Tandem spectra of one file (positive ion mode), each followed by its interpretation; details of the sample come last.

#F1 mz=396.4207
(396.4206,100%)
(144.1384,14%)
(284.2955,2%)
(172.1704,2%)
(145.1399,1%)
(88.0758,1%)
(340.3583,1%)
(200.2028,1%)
C26H54NO+; most likely C26H53NO as [M+H]+. No structure assigned. Confidence 0.91. It comes off at 654 s.
Chance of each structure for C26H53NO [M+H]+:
- N-octadecyloctanamide, CCCCCCCCCCCCCCCCCCNC(=O)CCCCCCC 0.44
- 16-methyl-N-octylheptadecanamide, CCCCCCCCNC(=O)CCCCCCCCCCCCCCC(C)C 0.20
- N,N-dibutyloctadecanamide, CCCCCCCCCCCCCCCCCC(=O)N(CCCC)CCCC 0.03
- none of these 0.33
Assigned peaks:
- m/z 88.0758 C4H10NO+
- m/z 144.1384 C8H18NO+
- m/z 172.1704 C10H22NO+
- m/z 284.2955 C18H38NO+
- m/z 340.3583 C22H46NO+ (C4H8 lost)
- m/z 396.4206 C26H54NO+ (precursor)

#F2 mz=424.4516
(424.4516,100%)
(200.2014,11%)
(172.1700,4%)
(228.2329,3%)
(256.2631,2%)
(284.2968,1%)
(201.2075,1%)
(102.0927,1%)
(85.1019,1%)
C28H58NO+; most likely C28H57NO as [M+H]+. No structure assigned. Class: Fatty Acyls. Confidence 0.98. It comes off at 687 s.
Chance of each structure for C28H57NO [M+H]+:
- N-hexadecyldodecanamide, CCCCCCCCCCCCCCCCNC(=O)CCCCCCCCCCC 0.46
- N-dodecylhexadecanamide, CCCCCCCCCCCCCCCC(=O)NCCCCCCCCCCCC 0.14
- N-octadecyldecanamide, CCCCCCCCCCCCCCCCCCNC(=O)CCCCCCCCC 0.07
- N-octylicosanamide, CCCCCCCCCCCCCCCCCCCC(=O)NCCCCCCCC 0.04
- N-tetradecyltetradecanamide, CCCCCCCCCCCCCCNC(=O)CCCCCCCCCCCCC 0.03
- none of these 0.26
Assigned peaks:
- m/z 85.1019 C6H13+
- m/z 172.1700 C10H22NO+
- m/z 200.2014 C12H26NO+
- m/z 228.2329 C14H30NO+
- m/z 256.2631 C16H34NO+
- m/z 424.4516 C28H58NO+ (precursor)

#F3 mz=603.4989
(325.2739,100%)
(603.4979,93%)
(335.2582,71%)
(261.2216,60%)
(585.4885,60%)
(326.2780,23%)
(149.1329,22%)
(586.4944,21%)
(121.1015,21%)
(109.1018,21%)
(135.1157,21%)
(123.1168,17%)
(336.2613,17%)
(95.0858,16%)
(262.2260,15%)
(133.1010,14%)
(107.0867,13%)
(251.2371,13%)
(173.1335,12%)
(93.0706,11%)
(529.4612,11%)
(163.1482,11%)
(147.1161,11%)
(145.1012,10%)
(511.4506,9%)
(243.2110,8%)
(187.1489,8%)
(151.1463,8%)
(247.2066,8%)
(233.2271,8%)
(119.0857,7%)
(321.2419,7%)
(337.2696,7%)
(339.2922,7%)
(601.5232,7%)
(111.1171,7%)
C38H67O5+; most likely C38H66O5 as [M+H]+. No structure assigned. Class: Glycerolipids. Confidence 0.99. It comes off at 640 s.
Assigned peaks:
- m/z 93.0706 C7H9+
- m/z 95.0858 C7H11+
- m/z 109.1018 C8H13+
- m/z 111.1171 C8H15+
- m/z 119.0857 C9H11+
- m/z 121.1015 C9H13+
- m/z 123.1168 C9H15+
- m/z 133.1010 C10H13+
- m/z 145.1012 C11H13+
- m/z 147.1161 C11H15+
- m/z 149.1329 C11H17+
- m/z 163.1482 C12H19+
- m/z 187.1489 C14H19+
- m/z 233.2271 C17H29+
- m/z 243.2110 C18H27+
- m/z 251.2371 C17H31O+
- m/z 261.2216 C18H29O+
- m/z 321.2419 C20H33O3+
- m/z 325.2739 C20H37O3+
- m/z 335.2582 C21H35O3+
- m/z 511.4506 C35H59O2+ (C3H8O3 lost)
- m/z 529.4612 C35H61O3+ (C3H6O2 lost)
- m/z 585.4885 C38H65O4+ (H2O lost)
- m/z 603.4979 C38H67O5+ (precursor)

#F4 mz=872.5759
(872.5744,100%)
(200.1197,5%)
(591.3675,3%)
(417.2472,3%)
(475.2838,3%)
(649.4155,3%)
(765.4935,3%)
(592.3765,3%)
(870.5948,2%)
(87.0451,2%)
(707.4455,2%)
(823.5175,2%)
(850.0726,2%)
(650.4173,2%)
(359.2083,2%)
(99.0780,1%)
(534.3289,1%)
Not annotated. It comes off at 660 s.

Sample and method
Source given for the study: food metagenome
Acquired on: maXis
Method: dilution 1x
Material: lemon balm
Study: GFOP - subsets - Qemistree
Keywords: food, global foodomics
Repository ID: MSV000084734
